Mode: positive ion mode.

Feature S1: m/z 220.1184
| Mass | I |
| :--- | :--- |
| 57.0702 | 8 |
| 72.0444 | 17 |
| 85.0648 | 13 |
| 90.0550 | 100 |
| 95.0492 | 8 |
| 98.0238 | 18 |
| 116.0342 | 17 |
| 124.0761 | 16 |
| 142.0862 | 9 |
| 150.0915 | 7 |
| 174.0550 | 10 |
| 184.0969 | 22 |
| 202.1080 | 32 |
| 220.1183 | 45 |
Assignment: Level 2: pantothenic acid | C9H17NO5 | [M+H]+ | CC(C)(CO)C(O)C(=O)NCCC(=O)O. It comes off at 120 s.
Assigned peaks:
220.1183: C9H18NO5+ (precursor)
202.1080: C9H16NO4+ loss of H2O
184.0969: C9H14NO3+ loss of 2 H2O
142.0862: C7H12NO2+ loss of C2H6O3
124.0761: C7H10NO+ loss of C2H8O4
116.0342: C4H6NO3+ (piece *C(=O)NCCC(=O)O)
98.0238: C4H4NO2+
95.0492: C6H7O+
90.0550: C3H8NO2+
85.0648: C5H9O+
72.0444: C3H6NO+
57.0702: C4H9+

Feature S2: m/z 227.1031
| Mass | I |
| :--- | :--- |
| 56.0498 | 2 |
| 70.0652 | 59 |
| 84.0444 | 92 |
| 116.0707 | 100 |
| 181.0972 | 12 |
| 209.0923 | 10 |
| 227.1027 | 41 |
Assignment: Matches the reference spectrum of PyroGlu-Pro. Formula C10H14N2O4, ion [M+H]+, structure O=C1CCC(C(=O)N2CCCC2C(=O)O)N1. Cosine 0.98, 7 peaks. It comes off at 121 s.
Assigned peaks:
227.1027: C10H15N2O4+ (precursor)
209.0923: C10H13N2O3+ loss of H2O
181.0972: C9H13N2O2+ loss of CH2O2
116.0707: C5H10NO2+
84.0444: C4H6NO+ (piece *C1CCC(=O)N1)
70.0652: C4H8N+ pyrrolinium (proline/pyrrolidine immonium)
56.0498: C3H6N+

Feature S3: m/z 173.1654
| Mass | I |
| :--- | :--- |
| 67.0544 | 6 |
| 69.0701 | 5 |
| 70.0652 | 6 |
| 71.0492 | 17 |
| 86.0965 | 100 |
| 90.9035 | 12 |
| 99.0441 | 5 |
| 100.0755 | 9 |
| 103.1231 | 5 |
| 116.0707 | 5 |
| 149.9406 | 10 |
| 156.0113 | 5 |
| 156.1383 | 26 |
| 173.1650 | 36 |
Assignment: Ion C9H21N2O+, likely [M+H]+ of C9H20N2O; structure open. Estimated probability 0.92. It comes off at 115 s.
Chance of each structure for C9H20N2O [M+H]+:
N-(5-aminopentyl)butanamide, CCCC(=O)NCCCCCN (in silico), p=11%
N-(5-aminopentyl)-2-methylpropanamide, CC(C)C(=O)NCCCCCN, p=5%
not listed, p=84%
Assigned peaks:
173.1650: C9H21N2O+ (precursor)
156.1383: C9H18NO+ loss of NH3
103.1231: C5H15N2+ loss of C4H6O
100.0755: C5H10NO+ loss of C4H11N
86.0965: C5H12N+ loss of C4H9NO
71.0492: C4H7O+
70.0652: C4H8N+
69.0701: C5H9+
67.0544: C5H7+

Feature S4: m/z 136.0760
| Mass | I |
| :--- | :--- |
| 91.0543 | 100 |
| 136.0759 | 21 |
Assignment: Composition C8H10NO+; not identified further. Estimated probability 1.00. It comes off at 118 s.
Assigned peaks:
136.0759: C8H10NO+ (precursor)
91.0543: C7H7+ loss of CH3NO

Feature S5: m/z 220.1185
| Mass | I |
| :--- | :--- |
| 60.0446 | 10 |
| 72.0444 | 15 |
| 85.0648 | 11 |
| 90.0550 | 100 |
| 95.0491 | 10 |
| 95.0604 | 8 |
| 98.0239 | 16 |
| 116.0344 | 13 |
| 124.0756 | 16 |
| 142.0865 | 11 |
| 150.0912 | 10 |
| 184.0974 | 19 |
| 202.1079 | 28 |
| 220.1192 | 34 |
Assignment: Neutral formula C9H17NO5 ([M+H]+); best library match pantothenic acid, SMILES CC(C)(CO)C(O)C(=O)NCCC(=O)O. It comes off at 112 s.
Assigned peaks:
220.1192: C9H18NO5+ (precursor)
202.1079: C9H16NO4+ loss of H2O
184.0974: C9H14NO3+ loss of 2 H2O
142.0865: C7H12NO2+ loss of C2H6O3
124.0756: C7H10NO+ loss of C2H8O4
116.0344: C4H6NO3+ (piece *C(=O)NCCC(=O)O)
98.0239: C4H4NO2+
95.0491: C6H7O+
90.0550: C3H8NO2+
85.0648: C5H9O+
72.0444: C3H6NO+

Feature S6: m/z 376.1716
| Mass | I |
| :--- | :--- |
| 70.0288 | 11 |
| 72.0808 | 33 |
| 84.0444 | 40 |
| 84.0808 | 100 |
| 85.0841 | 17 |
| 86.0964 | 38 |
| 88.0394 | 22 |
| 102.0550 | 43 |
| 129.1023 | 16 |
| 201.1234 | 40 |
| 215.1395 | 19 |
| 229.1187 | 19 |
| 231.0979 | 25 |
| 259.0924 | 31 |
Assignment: Ion C15H26N3O8+, likely [M+H]+ of C15H25N3O8; structure open. Estimated probability 0.97. It comes off at 121 s.
Assigned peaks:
259.0924: C10H15N2O6+
231.0979: C9H15N2O5+
229.1187: C10H17N2O4+
215.1395: C10H19N2O3+
201.1234: C9H17N2O3+
129.1023: C6H13N2O+
102.0550: C4H8NO2+
88.0394: C3H6NO2+
86.0964: C5H12N+
84.0808: C5H10N+
84.0444: C4H6NO+
72.0808: C4H10N+
70.0288: C3H4NO+

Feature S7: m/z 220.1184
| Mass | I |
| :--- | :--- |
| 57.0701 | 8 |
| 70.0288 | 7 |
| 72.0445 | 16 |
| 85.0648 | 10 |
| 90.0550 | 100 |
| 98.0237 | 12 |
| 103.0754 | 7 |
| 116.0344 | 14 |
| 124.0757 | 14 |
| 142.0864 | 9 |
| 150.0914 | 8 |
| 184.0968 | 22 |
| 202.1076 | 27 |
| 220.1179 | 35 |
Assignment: C9H17NO5, seen as [M+H]+. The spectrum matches pantothenic acid, CC(C)(CO)C(O)C(=O)NCCC(=O)O (MSI level 2). It comes off at 116 s.
Assigned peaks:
220.1179: C9H18NO5+ (precursor)
202.1076: C9H16NO4+ loss of H2O
184.0968: C9H14NO3+ loss of 2 H2O
142.0864: C7H12NO2+ loss of C2H6O3
124.0757: C7H10NO+ loss of C2H8O4
116.0344: C4H6NO3+ (piece *C(=O)NCCC(=O)O)
103.0754: C5H11O2+ (piece *C(O)C(C)(C)CO)
98.0237: C4H4NO2+
90.0550: C3H8NO2+
85.0648: C5H9O+
72.0445: C3H6NO+
70.0288: C3H4NO+
57.0701: C4H9+

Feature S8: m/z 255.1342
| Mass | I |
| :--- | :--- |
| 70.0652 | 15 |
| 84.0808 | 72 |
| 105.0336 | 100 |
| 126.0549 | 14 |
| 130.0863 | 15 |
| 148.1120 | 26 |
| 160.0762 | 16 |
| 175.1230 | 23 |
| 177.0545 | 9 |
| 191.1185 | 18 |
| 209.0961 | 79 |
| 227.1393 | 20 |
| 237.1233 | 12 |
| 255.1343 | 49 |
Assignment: Composition C12H19N2O4+; not identified further. Estimated probability 0.97. It comes off at 118 s.
Chance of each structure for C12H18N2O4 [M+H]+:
Pyridosine, Cc1cc(=O)c(O)cn1CCCCC(N)C(=O)O, p=6%
pyrraline, NC(CCCCn1c(C=O)ccc1CO)C(=O)O, p=4%
2-acetamido-6-(5-oxo-2H-pyrrol-1-yl)hexanoic acid, CC(=O)NC(CCCCN1CC=CC1=O)C(=O)O, p=4%
not listed, p=86%
Assigned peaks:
255.1343: C12H19N2O4+ (precursor)
237.1233: C12H17N2O3+ loss of H2O
227.1393: C11H19N2O3+ loss of CO
191.1185: C11H15N2O+ loss of CH2O2 + H2O
177.0545: C10H9O3+ loss of C2H10N2O
175.1230: C11H15N2+ loss of CH4O4
160.0762: C10H10NO+ loss of C2H9NO3
148.1120: C10H14N+
130.0863: C6H12NO2+
126.0549: C6H8NO2+
105.0336: C7H5O+
84.0808: C5H10N+
70.0652: C4H8N+

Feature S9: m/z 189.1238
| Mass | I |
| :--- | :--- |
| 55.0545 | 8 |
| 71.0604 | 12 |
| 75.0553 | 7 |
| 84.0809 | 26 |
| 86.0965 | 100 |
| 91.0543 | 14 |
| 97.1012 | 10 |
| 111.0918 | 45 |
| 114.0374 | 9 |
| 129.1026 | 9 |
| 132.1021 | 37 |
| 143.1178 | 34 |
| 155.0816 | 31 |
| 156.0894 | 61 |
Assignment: Ion C8H17N2O3+, likely [M+H]+ of C8H16N2O3; structure open. Estimated probability 0.90. It comes off at 114 s.
Chance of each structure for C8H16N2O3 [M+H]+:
Gly-Ile, CCC(C)C(NC(=O)CN)C(=O)O, p=14%
Gly-Leu, CC(C)CC(NC(=O)CN)C(=O)O, p=12%
not listed, p=74%
Assigned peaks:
155.0816: C7H11N2O2+ loss of CH6O
143.1178: C7H15N2O+ loss of CH2O2
132.1021: C6H14NO2+ loss of C2H3NO
129.1026: C6H13N2O+ loss of C2H4O2
111.0918: C6H11N2+ loss of C2H6O3
97.1012: C7H13+ loss of CH4N2O3
91.0543: C7H7+ loss of CH10N2O3
86.0965: C5H12N+
84.0809: C5H10N+
75.0553: C2H7N2O+
71.0604: C3H7N2+
55.0545: C4H7+

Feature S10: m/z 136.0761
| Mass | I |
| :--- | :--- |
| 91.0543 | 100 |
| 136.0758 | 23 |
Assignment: Composition C8H10NO+; not identified further. Estimated probability 1.00. It comes off at 122 s.
Assigned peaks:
136.0758: C8H10NO+ (precursor)
91.0543: C7H7+ loss of CH3NO

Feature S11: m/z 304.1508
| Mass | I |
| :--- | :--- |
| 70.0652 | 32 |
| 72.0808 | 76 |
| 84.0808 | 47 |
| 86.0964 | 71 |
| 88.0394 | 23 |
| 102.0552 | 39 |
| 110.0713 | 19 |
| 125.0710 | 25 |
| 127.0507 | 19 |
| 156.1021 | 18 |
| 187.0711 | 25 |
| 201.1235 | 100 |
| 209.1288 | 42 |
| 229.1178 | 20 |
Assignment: Ion C12H22N3O6+, likely [M+H]+ of C12H21N3O6; structure open. Estimated probability 0.95. It comes off at 115 s.
Assigned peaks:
229.1178: C10H17N2O4+ loss of C2H5NO2
209.1288: C11H17N2O2+ loss of CH5NO4
201.1235: C9H17N2O3+
187.0711: C7H11N2O4+
156.1021: C8H14NO2+
127.0507: C5H7N2O2+
125.0710: C6H9N2O+
110.0713: C5H8N3+
102.0552: C4H8NO2+
88.0394: C3H6NO2+
86.0964: C5H12N+
84.0808: C5H10N+
72.0808: C4H10N+
70.0652: C4H8N+

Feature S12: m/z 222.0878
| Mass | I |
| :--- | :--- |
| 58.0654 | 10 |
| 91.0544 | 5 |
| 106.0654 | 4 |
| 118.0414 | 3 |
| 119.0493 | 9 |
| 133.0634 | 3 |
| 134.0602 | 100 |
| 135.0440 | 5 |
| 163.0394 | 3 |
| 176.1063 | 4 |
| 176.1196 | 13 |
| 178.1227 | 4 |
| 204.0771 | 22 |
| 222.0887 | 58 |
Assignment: Ion C10H12N3O3+, likely [M+H]+ of C10H11N3O3; structure open. Estimated probability 0.85. It comes off at 122 s.
Assigned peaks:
222.0887: C10H12N3O3+ (precursor)
204.0771: C10H10N3O2+ loss of H2O
135.0440: C8H7O2+ loss of C2H5N3O
134.0602: C8H8NO+ loss of C2H4N2O2
119.0493: C8H7O+
91.0544: C7H7+
58.0654: C3H8N+

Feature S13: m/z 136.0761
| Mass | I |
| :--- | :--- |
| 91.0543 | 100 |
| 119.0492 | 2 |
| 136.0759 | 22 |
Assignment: Composition C8H10NO+; not identified further. Estimated probability 1.00. It comes off at 114 s.
Assigned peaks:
136.0759: C8H10NO+ (precursor)
91.0543: C7H7+ loss of CH3NO

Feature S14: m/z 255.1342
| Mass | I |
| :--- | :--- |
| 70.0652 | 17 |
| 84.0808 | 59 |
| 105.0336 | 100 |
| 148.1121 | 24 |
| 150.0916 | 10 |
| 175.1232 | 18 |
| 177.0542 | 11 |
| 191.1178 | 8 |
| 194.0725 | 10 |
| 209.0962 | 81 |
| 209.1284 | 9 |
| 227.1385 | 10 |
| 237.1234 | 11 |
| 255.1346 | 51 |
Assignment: Composition C12H19N2O4+; not identified further. May be an in-source fragment. Estimated probability 0.98. It comes off at 122 s.
Assigned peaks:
255.1346: C12H19N2O4+ (precursor)
237.1234: C12H17N2O3+ loss of H2O
227.1385: C11H19N2O3+ loss of CO
209.1284: C11H17N2O2+ loss of CH2O2
191.1178: C11H15N2O+ loss of CH2O2 + H2O
177.0542: C10H9O3+ loss of C2H10N2O
175.1232: C11H15N2+ loss of CH4O4
150.0916: C9H12NO+
148.1121: C10H14N+
105.0336: C7H5O+
84.0808: C5H10N+
70.0652: C4H8N+

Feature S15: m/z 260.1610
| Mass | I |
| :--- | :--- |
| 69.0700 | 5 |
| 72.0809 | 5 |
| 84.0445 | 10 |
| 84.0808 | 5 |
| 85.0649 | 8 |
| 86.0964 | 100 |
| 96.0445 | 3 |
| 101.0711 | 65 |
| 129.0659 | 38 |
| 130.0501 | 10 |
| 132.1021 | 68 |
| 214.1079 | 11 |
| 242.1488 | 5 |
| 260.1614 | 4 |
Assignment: Ion C11H22N3O4+, likely [M+H]+ of C11H21N3O4; structure open. Class: Carboxylic acids and derivatives. Estimated probability 0.97. It comes off at 123 s.
Assigned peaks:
260.1614: C11H22N3O4+ (precursor)
242.1488: C11H20N3O3+ loss of H2O
214.1079: C10H16NO4+ loss of CH6N2
132.1021: C6H14NO2+
130.0501: C5H8NO3+
129.0659: C5H9N2O2+
101.0711: C4H9N2O+
86.0964: C5H12N+
85.0649: C5H9O+
84.0808: C5H10N+
84.0445: C4H6NO+
72.0809: C4H10N+
69.0700: C5H9+

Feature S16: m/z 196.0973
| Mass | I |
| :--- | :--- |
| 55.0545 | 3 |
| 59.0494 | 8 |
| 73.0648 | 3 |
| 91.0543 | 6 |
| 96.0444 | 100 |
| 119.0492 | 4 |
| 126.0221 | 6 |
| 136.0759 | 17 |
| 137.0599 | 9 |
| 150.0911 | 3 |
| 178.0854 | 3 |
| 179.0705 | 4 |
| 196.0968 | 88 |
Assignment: Composition C10H14NO3+; not identified further. Estimated probability 0.99. It comes off at 118 s.
Assigned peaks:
196.0968: C10H14NO3+ (precursor)
137.0599: C8H9O2+ loss of C2H5NO
136.0759: C8H10NO+ loss of C2H4O2
119.0492: C8H7O+ loss of C2H7NO2
96.0444: C5H6NO+
91.0543: C7H7+
59.0494: C3H7O+

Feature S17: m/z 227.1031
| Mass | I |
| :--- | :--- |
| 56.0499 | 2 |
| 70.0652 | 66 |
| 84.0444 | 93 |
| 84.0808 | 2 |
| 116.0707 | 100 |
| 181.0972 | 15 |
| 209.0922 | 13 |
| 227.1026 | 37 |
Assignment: PyroGlu-Pro, C10H14N2O4, [M+H]+, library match (level 2). SMILES O=C1CCC(C(=O)N2CCCC2C(=O)O)N1. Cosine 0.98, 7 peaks. It comes off at 113 s.
Assigned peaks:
227.1026: C10H15N2O4+ (precursor)
209.0922: C10H13N2O3+ loss of H2O
181.0972: C9H13N2O2+ loss of CH2O2
116.0707: C5H10NO2+
84.0808: C5H10N+
84.0444: C4H6NO+ (piece *C1CCC(=O)N1)
70.0652: C4H8N+ pyrrolinium (proline/pyrrolidine immonium)
56.0499: C3H6N+

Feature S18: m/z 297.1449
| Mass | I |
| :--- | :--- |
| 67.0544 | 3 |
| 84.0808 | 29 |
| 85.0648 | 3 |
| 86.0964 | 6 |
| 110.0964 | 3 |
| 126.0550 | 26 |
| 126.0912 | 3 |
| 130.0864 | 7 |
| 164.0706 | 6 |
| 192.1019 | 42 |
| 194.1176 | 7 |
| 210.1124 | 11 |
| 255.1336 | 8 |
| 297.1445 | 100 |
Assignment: Ion C14H21N2O5+, likely [M+H]+ of C14H20N2O5; structure open. Estimated probability 0.97. It comes off at 120 s.
Chance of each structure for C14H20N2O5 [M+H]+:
CC(=O)NC(CCCCn1cc(O)c(=O)cc1C)C(=O)O (in silico), p=7%
CC(=O)NC(CCCCn1ccc(=O)c(O)c1C)C(=O)O (in silico), p=5%
CC(=O)NC(CCCCNCC(=O)c1ccco1)C(=O)O (in silico), p=4%
not listed, p=84%
Assigned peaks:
297.1445: C14H21N2O5+ (precursor)
255.1336: C12H19N2O4+ loss of C2H2O
210.1124: C11H16NO3+ loss of C3H5NO2
194.1176: C11H16NO2+
192.1019: C11H14NO2+
164.0706: C9H10NO2+
130.0864: C6H12NO2+
126.0912: C7H12NO+
126.0550: C6H8NO2+
110.0964: C7H12N+
86.0964: C5H12N+
85.0648: C5H9O+
84.0808: C5H10N+
67.0544: C5H7+

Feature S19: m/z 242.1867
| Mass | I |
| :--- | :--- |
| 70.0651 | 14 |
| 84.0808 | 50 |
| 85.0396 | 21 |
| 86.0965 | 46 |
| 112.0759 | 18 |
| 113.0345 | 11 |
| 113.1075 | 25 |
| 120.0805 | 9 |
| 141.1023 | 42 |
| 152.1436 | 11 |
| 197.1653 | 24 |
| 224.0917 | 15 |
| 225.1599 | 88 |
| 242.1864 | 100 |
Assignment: Ion C12H24N3O2+, likely [M+H]+ of C12H23N3O2; structure open. Estimated probability 0.82. It comes off at 120 s.
Assigned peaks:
242.1864: C12H24N3O2+ (precursor)
225.1599: C12H21N2O2+ loss of NH3
197.1653: C11H21N2O+ loss of CH3NO
152.1436: C10H18N+ loss of C2H6N2O2
141.1023: C7H13N2O+
120.0805: C8H10N+
113.1075: C6H13N2+
113.0345: C4H5N2O2+
112.0759: C6H10NO+
86.0965: C5H12N+
85.0396: C3H5N2O+
84.0808: C5H10N+
70.0651: C4H8N+

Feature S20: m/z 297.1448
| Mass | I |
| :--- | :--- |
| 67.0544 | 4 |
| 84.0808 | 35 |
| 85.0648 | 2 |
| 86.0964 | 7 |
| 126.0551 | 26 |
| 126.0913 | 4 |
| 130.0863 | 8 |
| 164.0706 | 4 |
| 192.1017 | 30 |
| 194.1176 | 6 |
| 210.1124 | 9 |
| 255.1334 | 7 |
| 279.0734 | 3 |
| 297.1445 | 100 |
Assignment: Ion C14H21N2O5+, likely [M+H]+ of C14H20N2O5; structure open. Estimated probability 0.95. It comes off at 112 s.
Chance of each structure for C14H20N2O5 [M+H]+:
CC(=O)NC(CCCCn1cc(O)c(=O)cc1C)C(=O)O (in silico), p=7%
CC(=O)NC(CCCCn1ccc(=O)c(O)c1C)C(=O)O (in silico), p=5%
CC(=O)NC(CCCCNCC(=O)c1ccco1)C(=O)O (in silico), p=4%
not listed, p=84%
Assigned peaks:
297.1445: C14H21N2O5+ (precursor)
255.1334: C12H19N2O4+ loss of C2H2O
210.1124: C11H16NO3+ loss of C3H5NO2
194.1176: C11H16NO2+
192.1017: C11H14NO2+
164.0706: C9H10NO2+
130.0863: C6H12NO2+
126.0913: C7H12NO+
126.0551: C6H8NO2+
86.0964: C5H12N+
85.0648: C5H9O+
84.0808: C5H10N+
67.0544: C5H7+

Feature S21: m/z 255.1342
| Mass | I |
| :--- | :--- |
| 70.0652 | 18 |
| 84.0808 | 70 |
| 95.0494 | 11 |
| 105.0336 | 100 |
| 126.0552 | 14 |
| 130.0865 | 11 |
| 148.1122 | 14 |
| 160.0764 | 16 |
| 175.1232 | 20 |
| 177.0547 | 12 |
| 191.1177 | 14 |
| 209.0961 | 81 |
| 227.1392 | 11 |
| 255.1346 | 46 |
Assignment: Composition C12H19N2O4+; not identified further. May be an in-source fragment. Estimated probability 0.97. It comes off at 113 s.
Assigned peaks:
255.1346: C12H19N2O4+ (precursor)
227.1392: C11H19N2O3+ loss of CO
191.1177: C11H15N2O+ loss of CH2O2 + H2O
177.0547: C10H9O3+ loss of C2H10N2O
175.1232: C11H15N2+ loss of CH4O4
160.0764: C10H10NO+ loss of C2H9NO3
148.1122: C10H14N+
130.0865: C6H12NO2+
126.0552: C6H8NO2+
105.0336: C7H5O+
95.0494: C6H7O+
84.0808: C5H10N+
70.0652: C4H8N+

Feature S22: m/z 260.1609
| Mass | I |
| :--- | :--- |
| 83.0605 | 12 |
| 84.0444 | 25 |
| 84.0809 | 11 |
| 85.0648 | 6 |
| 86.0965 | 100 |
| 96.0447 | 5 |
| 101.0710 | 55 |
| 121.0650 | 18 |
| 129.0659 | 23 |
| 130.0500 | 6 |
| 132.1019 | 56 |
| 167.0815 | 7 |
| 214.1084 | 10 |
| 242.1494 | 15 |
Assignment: Ion C11H22N3O4+, likely [M+H]+ of C11H21N3O4; structure open. Estimated probability 0.94. It comes off at 115 s.
Chance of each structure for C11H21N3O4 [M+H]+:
Gln-Ile, CCC(C)C(NC(=O)C(N)CCC(N)=O)C(=O)O, p=13%
Gln-Leu, CC(C)CC(NC(=O)C(N)CCC(N)=O)C(=O)O, p=4%
not listed, p=83%
Assigned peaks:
242.1494: C11H20N3O3+ loss of H2O
214.1084: C10H16NO4+ loss of CH6N2
167.0815: C8H11N2O2+ loss of C3H11NO2
132.1019: C6H14NO2+
130.0500: C5H8NO3+
129.0659: C5H9N2O2+
121.0650: C8H9O+
101.0710: C4H9N2O+
96.0447: C5H6NO+
86.0965: C5H12N+
85.0648: C5H9O+
84.0809: C5H10N+
84.0444: C4H6NO+
83.0605: C4H7N2+

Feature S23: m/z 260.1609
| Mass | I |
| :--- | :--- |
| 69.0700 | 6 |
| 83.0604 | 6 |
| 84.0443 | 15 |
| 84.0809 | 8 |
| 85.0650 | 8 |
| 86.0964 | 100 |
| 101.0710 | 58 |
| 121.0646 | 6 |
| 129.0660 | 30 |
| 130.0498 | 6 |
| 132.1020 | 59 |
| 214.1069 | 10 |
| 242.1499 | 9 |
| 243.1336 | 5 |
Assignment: Ion C11H22N3O4+, likely [M+H]+ of C11H21N3O4; structure open. Estimated probability 0.96. It comes off at 119 s.
Assigned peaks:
243.1336: C11H19N2O4+ loss of NH3
242.1499: C11H20N3O3+ loss of H2O
214.1069: C10H16NO4+ loss of CH6N2
132.1020: C6H14NO2+
130.0498: C5H8NO3+
129.0660: C5H9N2O2+
121.0646: C8H9O+
101.0710: C4H9N2O+
86.0964: C5H12N+
85.0650: C5H9O+
84.0809: C5H10N+
84.0443: C4H6NO+
83.0604: C4H7N2+
69.0700: C5H9+

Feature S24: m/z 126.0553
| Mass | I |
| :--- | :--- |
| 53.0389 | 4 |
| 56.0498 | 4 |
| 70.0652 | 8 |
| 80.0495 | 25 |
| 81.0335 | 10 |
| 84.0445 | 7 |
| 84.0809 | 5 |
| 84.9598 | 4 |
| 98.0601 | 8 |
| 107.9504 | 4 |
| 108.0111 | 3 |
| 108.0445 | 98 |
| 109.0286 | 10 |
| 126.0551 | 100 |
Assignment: Composition C6H8NO2+; not identified further. Estimated probability 1.00. It comes off at 117 s.
Assigned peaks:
126.0551: C6H8NO2+ (precursor)
109.0286: C6H5O2+ loss of NH3
108.0445: C6H6NO+ loss of H2O
98.0601: C5H8NO+ loss of CO
84.0445: C4H6NO+ loss of C2H2O
81.0335: C5H5O+ loss of CH3NO
80.0495: C5H6N+ loss of CH2O2
70.0652: C4H8N+ loss of C2O2

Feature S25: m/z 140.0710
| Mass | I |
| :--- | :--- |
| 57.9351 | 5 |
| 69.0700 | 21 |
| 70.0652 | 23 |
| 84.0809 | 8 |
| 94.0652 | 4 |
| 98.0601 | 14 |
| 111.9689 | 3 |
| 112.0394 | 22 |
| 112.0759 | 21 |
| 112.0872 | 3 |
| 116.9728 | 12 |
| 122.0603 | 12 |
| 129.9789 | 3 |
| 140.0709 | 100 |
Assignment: Composition C7H10NO2+; not identified further. Estimated probability 1.00. It comes off at 114 s.
Assigned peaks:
140.0709: C7H10NO2+ (precursor)
122.0603: C7H8NO+ loss of H2O
112.0759: C6H10NO+ loss of CO
112.0394: C5H6NO2+ loss of C2H4
98.0601: C5H8NO+ loss of C2H2O
94.0652: C6H8N+ loss of CH2O2
84.0809: C5H10N+ loss of C2O2
70.0652: C4H8N+ loss of C3H2O2
69.0700: C5H9+ loss of C2HNO2

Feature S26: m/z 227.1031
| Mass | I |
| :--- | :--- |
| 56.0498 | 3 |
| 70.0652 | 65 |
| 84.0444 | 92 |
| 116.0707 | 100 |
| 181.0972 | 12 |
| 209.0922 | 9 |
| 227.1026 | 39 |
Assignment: Putatively PyroGlu-Pro (C10H14N2O4, [M+H]+): C1CC(C(=O)O)N(C(=O)C2CCC(=O)N2)C1. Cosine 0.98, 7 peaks. It comes off at 117 s.
Assigned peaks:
227.1026: C10H15N2O4+ (precursor)
209.0922: C10H13N2O3+ loss of H2O
181.0972: C9H13N2O2+ loss of CH2O2
116.0707: C5H10NO2+
84.0444: C4H6NO+ (piece *C1CCC(=O)N1)
70.0652: C4H8N+ pyrrolinium (proline/pyrrolidine immonium)
56.0498: C3H6N+

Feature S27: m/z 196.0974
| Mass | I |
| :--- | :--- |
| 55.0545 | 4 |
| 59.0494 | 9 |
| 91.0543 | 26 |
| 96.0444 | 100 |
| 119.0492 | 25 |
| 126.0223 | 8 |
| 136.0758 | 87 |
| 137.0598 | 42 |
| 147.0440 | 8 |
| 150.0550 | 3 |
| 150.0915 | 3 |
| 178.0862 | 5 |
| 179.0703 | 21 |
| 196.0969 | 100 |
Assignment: Composition C10H14NO3+; not identified further. Estimated probability 0.99. It comes off at 114 s.
Assigned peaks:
196.0969: C10H14NO3+ (precursor)
179.0703: C10H11O3+ loss of NH3
178.0862: C10H12NO2+ loss of H2O
147.0440: C9H7O2+ loss of CH7NO
137.0598: C8H9O2+ loss of C2H5NO
136.0758: C8H10NO+ loss of C2H4O2
119.0492: C8H7O+ loss of C2H7NO2
96.0444: C5H6NO+
91.0543: C7H7+
59.0494: C3H7O+

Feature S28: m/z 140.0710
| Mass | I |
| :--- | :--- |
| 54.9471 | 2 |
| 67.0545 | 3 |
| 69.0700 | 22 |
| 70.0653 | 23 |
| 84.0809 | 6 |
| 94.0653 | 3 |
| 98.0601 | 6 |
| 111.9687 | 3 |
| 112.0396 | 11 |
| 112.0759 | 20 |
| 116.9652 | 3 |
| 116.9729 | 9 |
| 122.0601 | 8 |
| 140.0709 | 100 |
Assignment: Composition C7H10NO2+; not identified further. Estimated probability 1.00. It comes off at 122 s.
Assigned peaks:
140.0709: C7H10NO2+ (precursor)
122.0601: C7H8NO+ loss of H2O
112.0759: C6H10NO+ loss of CO
112.0396: C5H6NO2+ loss of C2H4
98.0601: C5H8NO+ loss of C2H2O
94.0653: C6H8N+ loss of CH2O2
84.0809: C5H10N+ loss of C2O2
70.0653: C4H8N+ loss of C3H2O2
69.0700: C5H9+ loss of C2HNO2
67.0545: C5H7+ loss of C2H3NO2

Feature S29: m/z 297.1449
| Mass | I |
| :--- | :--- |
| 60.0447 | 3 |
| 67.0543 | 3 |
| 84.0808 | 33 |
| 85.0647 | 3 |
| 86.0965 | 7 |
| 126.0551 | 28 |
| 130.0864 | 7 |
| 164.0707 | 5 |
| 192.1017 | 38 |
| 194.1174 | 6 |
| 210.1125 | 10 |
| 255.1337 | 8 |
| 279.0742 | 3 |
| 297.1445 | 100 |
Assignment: Ion C14H21N2O5+, likely [M+H]+ of C14H20N2O5; structure open. Estimated probability 0.96. It comes off at 116 s.
Chance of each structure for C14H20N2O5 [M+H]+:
CC(=O)NC(CCCCn1cc(O)c(=O)cc1C)C(=O)O (in silico), p=7%
CC(=O)NC(CCCCn1ccc(=O)c(O)c1C)C(=O)O (in silico), p=5%
CC(=O)NC(CCCCNCC(=O)c1ccco1)C(=O)O (in silico), p=4%
not listed, p=84%
Assigned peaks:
297.1445: C14H21N2O5+ (precursor)
255.1337: C12H19N2O4+ loss of C2H2O
210.1125: C11H16NO3+ loss of C3H5NO2
194.1174: C11H16NO2+
192.1017: C11H14NO2+
164.0707: C9H10NO2+
130.0864: C6H12NO2+
126.0551: C6H8NO2+
86.0965: C5H12N+
85.0647: C5H9O+
84.0808: C5H10N+
67.0543: C5H7+
60.0447: C2H6NO+

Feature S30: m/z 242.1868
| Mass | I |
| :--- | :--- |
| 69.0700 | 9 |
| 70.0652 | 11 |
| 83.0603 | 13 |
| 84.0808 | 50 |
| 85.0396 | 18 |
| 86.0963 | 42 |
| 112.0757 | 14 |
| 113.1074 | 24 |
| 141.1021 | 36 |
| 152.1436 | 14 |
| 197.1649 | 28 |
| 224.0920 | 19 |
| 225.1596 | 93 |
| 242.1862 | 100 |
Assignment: Ion C12H24N3O2+, likely [M+H]+ of C12H23N3O2; structure open. Estimated probability 0.82. It comes off at 116 s.
Assigned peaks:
242.1862: C12H24N3O2+ (precursor)
225.1596: C12H21N2O2+ loss of NH3
197.1649: C11H21N2O+ loss of CH3NO
152.1436: C10H18N+ loss of C2H6N2O2
141.1021: C7H13N2O+
113.1074: C6H13N2+
112.0757: C6H10NO+
86.0963: C5H12N+
85.0396: C3H5N2O+
84.0808: C5H10N+
83.0603: C4H7N2+
70.0652: C4H8N+
69.0700: C5H9+

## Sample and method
Species: Mus musculus
MS platform: Q Exactive
Sample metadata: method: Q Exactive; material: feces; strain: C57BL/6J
Project: Hyperglycemic Gut Antibiotic Resilience
